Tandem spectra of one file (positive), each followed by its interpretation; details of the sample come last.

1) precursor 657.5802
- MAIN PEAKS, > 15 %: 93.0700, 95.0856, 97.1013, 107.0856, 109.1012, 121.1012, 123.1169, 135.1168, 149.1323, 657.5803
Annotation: Ion C43H77O4+, likely [M+H-H2O]+ of C43H78O5; structure open. Likely class: Glycerolipids. Eluted at 3093 s.
Annotated peaks: 93.0700 = C7H9+; 95.0856 = C7H11+; 97.1013 = C7H13+; 107.0856 = C8H11+; 109.1012 = C8H13+; 121.1012 = C9H13+; 123.1169 = C9H15+; 135.1168 = C10H15+; 149.1323 = C11H17+; 657.5803 = precursor

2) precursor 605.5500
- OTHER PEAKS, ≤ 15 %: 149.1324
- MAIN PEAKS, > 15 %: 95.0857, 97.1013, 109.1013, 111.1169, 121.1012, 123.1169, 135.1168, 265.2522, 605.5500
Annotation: Ion C39H73O4+, likely [M+H-H2O]+ of C39H74O5; structure open. Likely class: Glycerolipids. Eluted at 3107 s.
Annotated peaks: 95.0857 = C7H11+; 97.1013 = C7H13+; 109.1013 = C8H13+; 111.1169 = C8H15+; 121.1012 = C9H13+; 123.1169 = C9H15+; 135.1168 = C10H15+; 149.1324 = C11H17+; 265.2522 = C18H33O+; 605.5500 = precursor

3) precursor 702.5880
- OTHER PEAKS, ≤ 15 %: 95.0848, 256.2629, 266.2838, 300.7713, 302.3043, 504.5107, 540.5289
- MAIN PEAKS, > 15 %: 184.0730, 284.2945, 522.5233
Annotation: C40H79NO8, seen as [M+H]+: HexCer 34:0;O2. Class: hexosylceramide. Eluted at 3107 s.
Annotated peaks: 95.0848 = C7H11+; 184.0730 = C9H12O4+•; 256.2629 = C16H34NO+; 266.2838 = C18H36N+; 284.2945 = C18H38NO+; 302.3043 = C18H40NO2+; 522.5233 = C34H68NO2+

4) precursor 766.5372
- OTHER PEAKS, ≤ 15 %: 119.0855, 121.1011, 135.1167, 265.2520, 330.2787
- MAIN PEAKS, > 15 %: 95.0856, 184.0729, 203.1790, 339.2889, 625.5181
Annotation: The ion is C43H77NO8P+. Likely class: Glycerophospholipids. Eluted at 3145 s.
Annotated peaks: 95.0856 = C7H11+; 119.0855 = C9H11+; 121.1011 = C9H13+; 135.1167 = C10H15+; 184.0729 = C5H15NO4P+; 203.1790 = C15H23+; 265.2520 = C18H33O+; 330.2787 = C22H36NO+; 339.2889 = C21H39O3+; 625.5181 = C41H69O4+

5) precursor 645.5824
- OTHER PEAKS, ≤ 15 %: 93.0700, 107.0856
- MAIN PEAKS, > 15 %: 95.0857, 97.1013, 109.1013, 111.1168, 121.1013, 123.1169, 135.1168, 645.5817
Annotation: Ion C42H77O4+, likely [M+H-H2O]+ of C42H78O5; structure open. Likely class: Glycerolipids. Eluted at 3170 s.
Annotated peaks: 93.0700 = C7H9+; 95.0857 = C7H11+; 97.1013 = C7H13+; 107.0856 = C8H11+; 109.1013 = C8H13+; 111.1168 = C8H15+; 121.1013 = C9H13+; 123.1169 = C9H15+; 135.1168 = C10H15+; 645.5817 = precursor

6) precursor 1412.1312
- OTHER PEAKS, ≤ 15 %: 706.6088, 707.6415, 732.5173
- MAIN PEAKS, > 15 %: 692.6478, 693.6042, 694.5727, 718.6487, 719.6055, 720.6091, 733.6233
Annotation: Unknown. Eluted at 3179 s.

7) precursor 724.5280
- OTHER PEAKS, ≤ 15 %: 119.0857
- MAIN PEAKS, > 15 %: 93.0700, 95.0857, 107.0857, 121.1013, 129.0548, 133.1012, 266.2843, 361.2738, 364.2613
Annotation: The ion is C41H75NO7P+. Likely class: Glycerophospholipids. Eluted at 3188 s.
Annotated peaks: 93.0700 = C7H9+; 95.0857 = C7H11+; 107.0857 = C8H11+; 119.0857 = C9H11+; 121.1013 = C9H13+; 129.0548 = C6H9O3+; 133.1012 = C10H13+; 266.2843 = C18H36N+; 361.2738 = C23H37O3+; 364.2613 = C18H39NO4P+

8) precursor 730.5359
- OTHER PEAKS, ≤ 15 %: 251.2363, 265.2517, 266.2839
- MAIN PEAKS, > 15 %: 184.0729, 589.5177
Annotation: The ion is C40H77NO8P+. Likely class: Glycerophospholipids. Eluted at 3199 s.
Annotated peaks: 184.0729 = C5H15NO4P+; 266.2839 = C18H36N+; 589.5177 = C38H69O4+

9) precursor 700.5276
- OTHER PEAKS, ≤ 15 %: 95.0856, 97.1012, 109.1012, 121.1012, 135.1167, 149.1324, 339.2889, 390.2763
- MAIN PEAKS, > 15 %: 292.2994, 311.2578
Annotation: Lipid PE O-34:3 (C39H74NO7P, [M+H]+); chains and positions are not fixed. Eluted at 3219 s.
Annotated peaks: 95.0856 = C7H11+; 97.1012 = C7H13+; 109.1012 = C8H13+; 121.1012 = C9H13+; 135.1167 = C10H15+; 149.1324 = C11H17+; 292.2994 = C20H38N+; 311.2578 = C19H35O3+; 339.2889 = C21H39O3+; 390.2763 = C20H41NO4P+

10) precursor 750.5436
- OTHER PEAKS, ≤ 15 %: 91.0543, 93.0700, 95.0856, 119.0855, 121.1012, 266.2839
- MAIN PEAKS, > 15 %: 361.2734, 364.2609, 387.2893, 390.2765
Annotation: The ion is C43H77NO7P+. Likely class: Glycerophospholipids. Eluted at 3232 s.
Annotated peaks: 91.0543 = C7H7+; 93.0700 = C7H9+; 95.0856 = C7H11+; 119.0855 = C9H11+; 121.1012 = C9H13+; 266.2839 = C18H36N+; 361.2734 = C23H37O3+; 364.2609 = C18H39NO4P+; 387.2893 = C25H39O3+; 390.2765 = C20H41NO4P+

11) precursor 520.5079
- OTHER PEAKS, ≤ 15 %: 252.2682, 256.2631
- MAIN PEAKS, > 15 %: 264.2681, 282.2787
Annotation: Lipid: Cer 18:1;O2/16:0 (C34H67NO3, [M+H-H2O]+). Eluted at 3246 s.
Annotated peaks: 252.2682 = C17H34N+; 264.2681 = C18H34N+; 282.2787 = C18H36NO+

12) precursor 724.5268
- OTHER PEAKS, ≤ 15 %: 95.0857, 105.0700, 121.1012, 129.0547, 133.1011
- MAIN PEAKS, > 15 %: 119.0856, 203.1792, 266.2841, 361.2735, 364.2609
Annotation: The ion is C41H75NO7P+. Likely class: Glycerophospholipids. Eluted at 3248 s.
Annotated peaks: 95.0857 = C7H11+; 105.0700 = C8H9+; 119.0856 = C9H11+; 121.1012 = C9H13+; 129.0547 = C6H9O3+; 133.1011 = C10H13+; 203.1792 = C15H23+; 266.2841 = C18H36N+; 361.2735 = C23H37O3+; 364.2609 = C18H39NO4P+

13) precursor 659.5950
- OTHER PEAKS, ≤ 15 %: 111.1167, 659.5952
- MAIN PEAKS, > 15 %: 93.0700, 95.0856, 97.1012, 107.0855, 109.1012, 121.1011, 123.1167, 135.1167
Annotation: Ion C43H79O4+, likely [M+H-H2O]+ of C43H80O5; structure open. Likely class: Glycerolipids. Eluted at 3252 s.
Annotated peaks: 93.0700 = C7H9+; 95.0856 = C7H11+; 97.1012 = C7H13+; 107.0855 = C8H11+; 109.1012 = C8H13+; 111.1167 = C8H15+; 121.1011 = C9H13+; 123.1167 = C9H15+; 135.1167 = C10H15+; 659.5952 = precursor

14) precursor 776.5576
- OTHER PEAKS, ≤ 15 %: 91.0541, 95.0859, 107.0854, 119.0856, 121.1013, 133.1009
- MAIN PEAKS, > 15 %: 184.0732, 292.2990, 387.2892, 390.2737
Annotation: The ion is C45H79NO7P+. Likely class: Glycerophospholipids. Eluted at 3259 s.
Annotated peaks: 91.0541 = C7H7+; 95.0859 = C7H11+; 107.0854 = C8H11+; 119.0856 = C9H11+; 121.1013 = C9H13+; 133.1009 = C10H13+; 184.0732 = C5H15NO4P+; 292.2990 = C20H38N+; 387.2892 = C25H39O3+

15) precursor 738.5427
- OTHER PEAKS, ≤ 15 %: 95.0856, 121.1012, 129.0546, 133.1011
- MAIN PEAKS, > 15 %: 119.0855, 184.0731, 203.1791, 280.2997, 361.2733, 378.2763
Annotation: The ion is C42H77NO7P+. Likely class: Glycerophospholipids. Eluted at 3284 s.
Annotated peaks: 95.0856 = C7H11+; 119.0855 = C9H11+; 121.1012 = C9H13+; 129.0546 = C6H9O3+; 133.1011 = C10H13+; 184.0731 = C5H15NO4P+; 203.1791 = C15H23+; 280.2997 = C19H38N+; 361.2733 = C23H37O3+; 378.2763 = C19H41NO4P+

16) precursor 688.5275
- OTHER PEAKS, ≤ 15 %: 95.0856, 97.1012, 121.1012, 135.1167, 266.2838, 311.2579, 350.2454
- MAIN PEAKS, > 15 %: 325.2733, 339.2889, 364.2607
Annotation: Ion C38H75NO7P+, likely [M+H]+ of C38H74NO7P; structure open. Likely class: Glycerophospholipids. Eluted at 3292 s.
Annotated peaks: 95.0856 = C7H11+; 97.1012 = C7H13+; 121.1012 = C9H13+; 135.1167 = C10H15+; 266.2838 = C18H36N+; 311.2579 = C19H35O3+; 325.2733 = C20H37O3+; 339.2889 = C21H39O3+; 350.2454 = C17H37NO4P+; 364.2607 = C18H39NO4P+

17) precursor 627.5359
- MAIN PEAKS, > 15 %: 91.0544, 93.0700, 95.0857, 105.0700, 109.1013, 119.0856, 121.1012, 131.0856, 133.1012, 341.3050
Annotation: Ion C41H71O4+, likely [M+H-H2O]+ of C41H72O5; structure open. Likely class: Glycerolipids. Eluted at 3310 s.
Annotated peaks: 91.0544 = C7H7+; 93.0700 = C7H9+; 95.0857 = C7H11+; 105.0700 = C8H9+; 109.1013 = C8H13+; 119.0856 = C9H11+; 121.1012 = C9H13+; 131.0856 = C10H11+; 133.1012 = C10H13+; 341.3050 = C21H41O3+

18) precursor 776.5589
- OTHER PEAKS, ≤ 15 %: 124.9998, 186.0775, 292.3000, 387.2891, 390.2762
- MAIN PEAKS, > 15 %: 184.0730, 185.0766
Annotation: The ion is C45H79NO7P+. Likely class: Glycerophospholipids. Eluted at 3321 s.
Annotated peaks: 184.0730 = C5H15NO4P+; 387.2891 = C25H39O3+

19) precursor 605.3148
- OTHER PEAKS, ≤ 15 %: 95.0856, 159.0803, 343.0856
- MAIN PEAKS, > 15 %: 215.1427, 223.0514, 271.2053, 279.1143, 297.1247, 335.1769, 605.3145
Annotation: Level 3: C33H50O6P2 | [M+H]+ | Bis (2,4-di-tert-butylphenyl) pentaerythritol diphosphite or isomer | CC(C)(C)c1ccc(OP2OCC3(CO2)COP(Oc2ccc(C(C)(C)C)cc2C(C)(C)C)OC3)c(C(C)(C)C)c1. Eluted at 3338 s.
Annotated peaks: 159.0803 = C11H11O+; 215.1427 = C15H19O+; 223.0514 = C11H12O3P+; 271.2053 = C19H27O+; 279.1143 = C15H20O3P+; 335.1769 = C19H28O3P+; 605.3145 = precursor

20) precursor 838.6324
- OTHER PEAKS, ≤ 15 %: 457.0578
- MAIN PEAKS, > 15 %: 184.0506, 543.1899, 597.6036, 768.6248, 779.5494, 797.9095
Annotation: Not annotated. Eluted at 3350 s.

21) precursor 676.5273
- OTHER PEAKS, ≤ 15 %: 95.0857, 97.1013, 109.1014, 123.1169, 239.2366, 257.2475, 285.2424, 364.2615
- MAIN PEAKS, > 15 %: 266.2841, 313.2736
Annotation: Ion C37H75NO7P+, likely [M+H]+ of C37H74NO7P; structure open. Likely class: Glycerophospholipids. Eluted at 3366 s.
Annotated peaks: 95.0857 = C7H11+; 109.1014 = C8H13+; 123.1169 = C9H15+; 257.2475 = C16H33O2+; 266.2841 = C18H36N+; 285.2424 = C17H33O3+; 313.2736 = C19H37O3+; 364.2615 = C18H39NO4P+

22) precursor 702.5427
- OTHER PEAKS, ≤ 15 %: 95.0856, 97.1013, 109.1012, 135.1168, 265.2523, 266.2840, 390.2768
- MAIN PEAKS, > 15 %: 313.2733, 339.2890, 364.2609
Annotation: Ion C39H77NO7P+, likely [M+H]+ of C39H76NO7P; structure open. Likely class: Glycerophospholipids. Eluted at 3371 s.
Annotated peaks: 95.0856 = C7H11+; 109.1012 = C8H13+; 266.2840 = C18H36N+; 313.2733 = C19H37O3+; 339.2890 = C21H39O3+; 364.2609 = C18H39NO4P+

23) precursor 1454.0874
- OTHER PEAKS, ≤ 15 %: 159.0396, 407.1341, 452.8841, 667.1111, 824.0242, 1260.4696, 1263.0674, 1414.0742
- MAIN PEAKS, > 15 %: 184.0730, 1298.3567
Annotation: No confident match or formula. Eluted at 3387 s.

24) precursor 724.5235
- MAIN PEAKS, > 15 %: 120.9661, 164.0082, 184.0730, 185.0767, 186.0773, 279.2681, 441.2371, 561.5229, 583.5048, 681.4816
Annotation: The ion is C39H76NNaO7P+. Likely class: Glycerophospholipids. Eluted at 3391 s.
Annotated peaks: 164.0082 = C2H8NNaO4P+; 279.2681 = C19H35O+; 441.2371 = C21H39NaO6P+; 583.5048 = C37H68NaO3+; 681.4816 = C37H71NaO7P+

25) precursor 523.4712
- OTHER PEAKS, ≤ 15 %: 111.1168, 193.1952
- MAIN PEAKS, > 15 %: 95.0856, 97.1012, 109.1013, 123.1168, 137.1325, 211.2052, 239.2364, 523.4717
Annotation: The ion is C33H63O4+. Likely class: Glycerolipids. Eluted at 3402 s.
Annotated peaks: 95.0856 = C7H11+; 97.1012 = C7H13+; 109.1013 = C8H13+; 111.1168 = C8H15+; 123.1168 = C9H15+; 137.1325 = C10H17+; 193.1952 = C14H25+; 211.2052 = C14H27O+; 239.2364 = C16H31O+; 523.4717 = precursor

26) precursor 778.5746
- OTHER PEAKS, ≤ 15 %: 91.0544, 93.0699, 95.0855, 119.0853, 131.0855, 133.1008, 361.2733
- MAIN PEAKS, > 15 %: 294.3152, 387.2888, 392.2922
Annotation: The ion is C45H81NO7P+. Likely class: Glycerophospholipids. Eluted at 3425 s.
Annotated peaks: 91.0544 = C7H7+; 93.0699 = C7H9+; 95.0855 = C7H11+; 119.0853 = C9H11+; 131.0855 = C10H11+; 133.1008 = C10H13+; 294.3152 = C20H40N+; 361.2733 = C23H37O3+; 387.2888 = C25H39O3+; 392.2922 = C20H43NO4P+

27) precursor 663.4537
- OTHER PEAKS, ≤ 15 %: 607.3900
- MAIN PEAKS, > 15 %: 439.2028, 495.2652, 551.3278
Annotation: Tris(2,4-di-tert-butylphenyl)phosphate, C42H63O4P, [M+H]+, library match (level 2). SMILES CC(C)(C)c1ccc(OP(=O)(Oc2ccc(C(C)(C)C)cc2C(C)(C)C)Oc2ccc(C(C)(C)C)cc2C(C)(C)C)c(C(C)(C)C)c1. Compound class: Organic acids and derivatives > Organic phosphoric acids and derivatives. Eluted at 3430 s.
Annotated peaks: 439.2028 = C26H32O4P+; 495.2652 = C30H40O4P+; 551.3278 = C34H48O4P+; 607.3900 = C38H56O4P+

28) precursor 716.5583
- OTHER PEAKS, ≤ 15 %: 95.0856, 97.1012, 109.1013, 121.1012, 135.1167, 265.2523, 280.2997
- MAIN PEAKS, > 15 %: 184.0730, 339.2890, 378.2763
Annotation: Ion C40H79NO7P+, likely [M+H]+ of C40H78NO7P; structure open. Likely class: Glycerophospholipids. Eluted at 3444 s.
Annotated peaks: 95.0856 = C7H11+; 135.1167 = C10H15+; 184.0730 = C5H15NO4P+; 280.2997 = C19H38N+; 339.2890 = C21H39O3+; 378.2763 = C19H41NO4P+

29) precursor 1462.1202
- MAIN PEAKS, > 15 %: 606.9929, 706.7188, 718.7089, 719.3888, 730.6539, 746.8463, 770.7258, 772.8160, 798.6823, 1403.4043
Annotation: No annotation. Eluted at 3468 s.

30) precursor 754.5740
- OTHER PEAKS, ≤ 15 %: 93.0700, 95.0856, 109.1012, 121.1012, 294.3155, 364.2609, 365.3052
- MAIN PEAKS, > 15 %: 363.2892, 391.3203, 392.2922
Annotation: The ion is C43H81NO7P+. Likely class: Glycerophospholipids. Eluted at 3486 s.
Annotated peaks: 93.0700 = C7H9+; 95.0856 = C7H11+; 109.1012 = C8H13+; 121.1012 = C9H13+; 294.3155 = C20H40N+; 363.2892 = C23H39O3+; 364.2609 = C18H39NO4P+; 365.3052 = C23H41O3+; 391.3203 = C25H43O3+; 392.2922 = C20H43NO4P+

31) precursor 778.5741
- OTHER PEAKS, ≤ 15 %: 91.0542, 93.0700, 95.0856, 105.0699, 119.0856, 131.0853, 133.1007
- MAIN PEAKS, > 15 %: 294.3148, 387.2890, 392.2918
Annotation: The ion is C45H81NO7P+. Likely class: Glycerophospholipids. Eluted at 3487 s.
Annotated peaks: 91.0542 = C7H7+; 93.0700 = C7H9+; 95.0856 = C7H11+; 105.0699 = C8H9+; 119.0856 = C9H11+; 131.0853 = C10H11+; 133.1007 = C10H13+; 294.3148 = C20H40N+; 387.2890 = C25H39O3+; 392.2918 = C20H43NO4P+

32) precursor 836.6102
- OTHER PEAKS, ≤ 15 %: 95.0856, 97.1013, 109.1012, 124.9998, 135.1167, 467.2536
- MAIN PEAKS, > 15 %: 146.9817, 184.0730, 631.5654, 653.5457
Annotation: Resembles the [M+Na]+ spectrum of PC 34:1 (m/z 782.5670); the precursor differs by +C4H6. That gives C46H88NO8P ([M+Na]+). The link is tentative. Eluted at 3491 s.
Annotated peaks: 95.0856 = C7H11+; 97.1013 = C7H13+; 109.1012 = C8H13+; 135.1167 = C10H15+; 146.9817 = C2H5NaO4P+; 467.2536 = C23H41NaO6P+

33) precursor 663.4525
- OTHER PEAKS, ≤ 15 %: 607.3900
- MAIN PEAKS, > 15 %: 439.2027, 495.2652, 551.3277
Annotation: [M+H]+ of Tris(2,4-di-tert-butylphenyl)phosphate (C42H63O4P); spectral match. CC(C)(C)c1ccc(OP(=O)(Oc2ccc(C(C)(C)C)cc2C(C)(C)C)Oc2ccc(C(C)(C)C)cc2C(C)(C)C)c(C(C)(C)C)c1. (Organic phosphoric acids and derivatives). Eluted at 3497 s.
Annotated peaks: 439.2027 = C26H32O4P+; 495.2652 = C30H40O4P+; 551.3277 = C34H48O4P+; 607.3900 = C38H56O4P+

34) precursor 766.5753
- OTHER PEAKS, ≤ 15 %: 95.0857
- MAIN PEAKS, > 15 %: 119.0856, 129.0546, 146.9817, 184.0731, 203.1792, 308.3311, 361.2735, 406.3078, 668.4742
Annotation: The ion is C44H81NO7P+. Likely class: Glycerophospholipids. Eluted at 3499 s.
Annotated peaks: 95.0857 = C7H11+; 119.0856 = C9H11+; 129.0546 = C6H9O3+; 184.0731 = C5H15NO4P+; 203.1792 = C15H23+; 308.3311 = C21H42N+; 361.2735 = C23H37O3+; 406.3078 = C21H45NO4P+; 668.4742 = C38H69O7P+•

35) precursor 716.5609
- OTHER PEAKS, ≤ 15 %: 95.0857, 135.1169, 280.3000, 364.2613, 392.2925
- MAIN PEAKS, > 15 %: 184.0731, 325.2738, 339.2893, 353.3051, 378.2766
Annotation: Ion C40H79NO7P+, likely [M+H]+ of C40H78NO7P; structure open. Likely class: Glycerophospholipids. Eluted at 3506 s.
Annotated peaks: 184.0731 = C5H15NO4P+; 325.2738 = C20H37O3+; 339.2893 = C21H39O3+; 353.3051 = C22H41O3+; 378.2766 = C19H41NO4P+; 392.2925 = C20H43NO4P+

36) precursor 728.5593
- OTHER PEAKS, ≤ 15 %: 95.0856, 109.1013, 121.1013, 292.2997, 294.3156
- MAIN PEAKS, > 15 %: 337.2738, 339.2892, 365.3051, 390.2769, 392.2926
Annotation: Ion C41H79NO7P+, likely [M+H]+ of C41H78NO7P; structure open. Likely class: Glycerophospholipids. Eluted at 3513 s.
Annotated peaks: 95.0856 = C7H11+; 109.1013 = C8H13+; 121.1013 = C9H13+; 292.2997 = C20H38N+; 294.3156 = C20H40N+; 337.2738 = C21H37O3+; 339.2892 = C21H39O3+; 365.3051 = C23H41O3+; 390.2769 = C20H41NO4P+; 392.2926 = C20H43NO4P+

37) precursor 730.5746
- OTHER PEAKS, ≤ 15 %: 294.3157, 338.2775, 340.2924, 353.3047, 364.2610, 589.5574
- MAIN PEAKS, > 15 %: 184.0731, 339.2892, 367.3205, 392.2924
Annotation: The ion is C41H81NO7P+. Likely class: Glycerophospholipids. Eluted at 3522 s.
Annotated peaks: 184.0731 = C5H15NO4P+; 339.2892 = C21H39O3+; 353.3047 = C22H41O3+; 364.2610 = C18H39NO4P+; 367.3205 = C23H43O3+; 392.2924 = C20H43NO4P+; 589.5574 = C39H73O3+

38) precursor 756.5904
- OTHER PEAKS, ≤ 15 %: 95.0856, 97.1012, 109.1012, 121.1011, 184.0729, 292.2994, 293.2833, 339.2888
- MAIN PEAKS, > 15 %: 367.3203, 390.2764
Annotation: The ion is C43H83NO7P+. Likely class: Glycerophospholipids. Eluted at 3549 s.
Annotated peaks: 95.0856 = C7H11+; 109.1012 = C8H13+; 184.0729 = C5H15NO4P+; 292.2994 = C20H38N+; 339.2888 = C21H39O3+; 367.3203 = C23H43O3+; 390.2764 = C20H41NO4P+

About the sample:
Organism: Homo sapiens
MS platform: LTQ Orbitrap Velos
Preparation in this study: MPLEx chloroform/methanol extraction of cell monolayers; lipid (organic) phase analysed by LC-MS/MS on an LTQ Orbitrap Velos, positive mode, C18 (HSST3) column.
Strain: Calu-3
Material: cultured lung cells, lipid extract
Extract: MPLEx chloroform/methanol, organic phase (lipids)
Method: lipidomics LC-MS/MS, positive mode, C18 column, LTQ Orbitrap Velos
Treatment: mock infection
Time: 48 h
Data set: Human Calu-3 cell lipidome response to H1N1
Tags: omics, lipidomics, H7N9
MassIVE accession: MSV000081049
